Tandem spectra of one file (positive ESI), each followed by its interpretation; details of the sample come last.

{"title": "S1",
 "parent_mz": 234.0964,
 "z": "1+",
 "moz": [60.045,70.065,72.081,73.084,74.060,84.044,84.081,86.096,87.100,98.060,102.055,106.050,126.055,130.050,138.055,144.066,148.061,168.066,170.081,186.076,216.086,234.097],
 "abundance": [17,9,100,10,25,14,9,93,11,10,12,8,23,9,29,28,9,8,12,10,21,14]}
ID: Best ion formula, uncertain: C9H16NO6+. RT = 0.4 min

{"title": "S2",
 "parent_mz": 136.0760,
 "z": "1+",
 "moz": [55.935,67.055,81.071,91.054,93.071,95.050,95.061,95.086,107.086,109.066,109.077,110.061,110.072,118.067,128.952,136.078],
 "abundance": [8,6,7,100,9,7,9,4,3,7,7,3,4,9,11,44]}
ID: Ion formula C8H10NO+; adduct and structure open. Possibly formed in the source. RT = 2.7 min

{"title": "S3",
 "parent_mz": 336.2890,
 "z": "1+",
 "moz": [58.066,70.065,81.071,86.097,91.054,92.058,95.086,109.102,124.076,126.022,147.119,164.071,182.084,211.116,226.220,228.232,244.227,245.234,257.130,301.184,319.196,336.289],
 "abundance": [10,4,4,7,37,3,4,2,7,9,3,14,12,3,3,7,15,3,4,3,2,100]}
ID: Ion formula C21H38NO2+; adduct and structure open. RT = 2.9 min

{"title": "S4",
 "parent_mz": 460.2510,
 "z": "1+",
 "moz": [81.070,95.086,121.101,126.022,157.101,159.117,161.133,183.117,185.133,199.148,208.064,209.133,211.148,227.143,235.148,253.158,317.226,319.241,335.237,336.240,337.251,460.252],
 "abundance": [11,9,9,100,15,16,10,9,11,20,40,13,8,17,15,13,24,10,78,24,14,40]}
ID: Best ion formula, uncertain: C26H38NO4S+. RT = 3.1 min

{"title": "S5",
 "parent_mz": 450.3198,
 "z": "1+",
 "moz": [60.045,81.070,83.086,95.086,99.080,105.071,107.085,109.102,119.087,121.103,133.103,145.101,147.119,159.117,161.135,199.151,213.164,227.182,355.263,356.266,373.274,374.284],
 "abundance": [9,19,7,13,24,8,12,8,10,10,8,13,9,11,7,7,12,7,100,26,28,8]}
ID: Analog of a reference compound (CC(CCC(=O)O)C1CCC2C3C(O)CC4CC(NCC(=O)O)CCC4(C)C3CC(O)C12C); mass difference -15.9949, -O. So [M+H]+ of C26H43NO5. The link is tentative. RT = 3.8 min

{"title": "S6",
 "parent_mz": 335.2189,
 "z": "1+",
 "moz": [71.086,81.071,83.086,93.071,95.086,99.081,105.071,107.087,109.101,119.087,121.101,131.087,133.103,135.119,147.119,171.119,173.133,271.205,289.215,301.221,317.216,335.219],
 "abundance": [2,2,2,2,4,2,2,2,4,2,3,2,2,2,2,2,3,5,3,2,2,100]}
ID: Best formula C18H32O4 as [M+Na]+; not identified further. RT = 4.9 min

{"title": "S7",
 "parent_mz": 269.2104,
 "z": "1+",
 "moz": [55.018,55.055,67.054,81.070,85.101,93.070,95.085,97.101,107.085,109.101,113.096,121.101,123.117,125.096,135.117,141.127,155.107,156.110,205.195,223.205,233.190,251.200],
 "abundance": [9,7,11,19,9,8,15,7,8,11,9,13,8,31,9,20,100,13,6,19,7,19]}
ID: Ion formula C16H29O3+; adduct and structure open. RT = 5.2 min

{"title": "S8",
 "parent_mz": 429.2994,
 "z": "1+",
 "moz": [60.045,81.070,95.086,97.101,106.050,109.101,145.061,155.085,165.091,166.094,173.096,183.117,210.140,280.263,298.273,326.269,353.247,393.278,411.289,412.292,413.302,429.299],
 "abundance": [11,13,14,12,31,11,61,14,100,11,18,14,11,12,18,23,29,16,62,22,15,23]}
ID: Ion formula C25H42NaO4+; adduct and structure open. Another ion of the same compound would help confirm this. RT = 5.2 min

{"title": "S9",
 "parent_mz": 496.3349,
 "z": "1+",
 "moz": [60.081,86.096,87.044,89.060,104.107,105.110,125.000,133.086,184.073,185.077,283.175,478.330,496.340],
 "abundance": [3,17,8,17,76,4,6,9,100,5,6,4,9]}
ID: Ion formula C24H51NO7P+; adduct and structure open. Likely class: Glycerophospholipids. RT = 5.7 min

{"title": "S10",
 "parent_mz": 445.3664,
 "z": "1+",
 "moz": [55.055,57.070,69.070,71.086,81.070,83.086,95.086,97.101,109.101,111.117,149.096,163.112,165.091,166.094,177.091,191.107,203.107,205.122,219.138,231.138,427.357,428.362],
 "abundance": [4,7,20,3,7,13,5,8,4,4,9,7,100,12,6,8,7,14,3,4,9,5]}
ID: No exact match. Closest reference: alpha-Tocopherol, Cc1c(C)c2c(c(C)c1O)CCC(C)(CCCC(C)CCCC(C)CCCC(C)C)O2 ([M+H]+ 431.3884), shifted by +13.9793 (+O -H2). So [M+H]+ of C29H48O3. The link is tentative. RT = 5.8 min

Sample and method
Species: Mus musculus
Instrument: Q-Exactive
Preparation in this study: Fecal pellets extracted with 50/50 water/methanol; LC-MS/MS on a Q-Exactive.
Setting: On counter
Genotype: LDLR knockout
Treatment: room air control
Cage: 4
Medium: high-fat diet
Dose: 8 weeks
Latitude and longitude as deposited: 32.84 N, 117.26 W
Extract: 50/50 water/methanol
Time: collection 10
Material: feces
Dataset: Mouse Fecal Metabolites
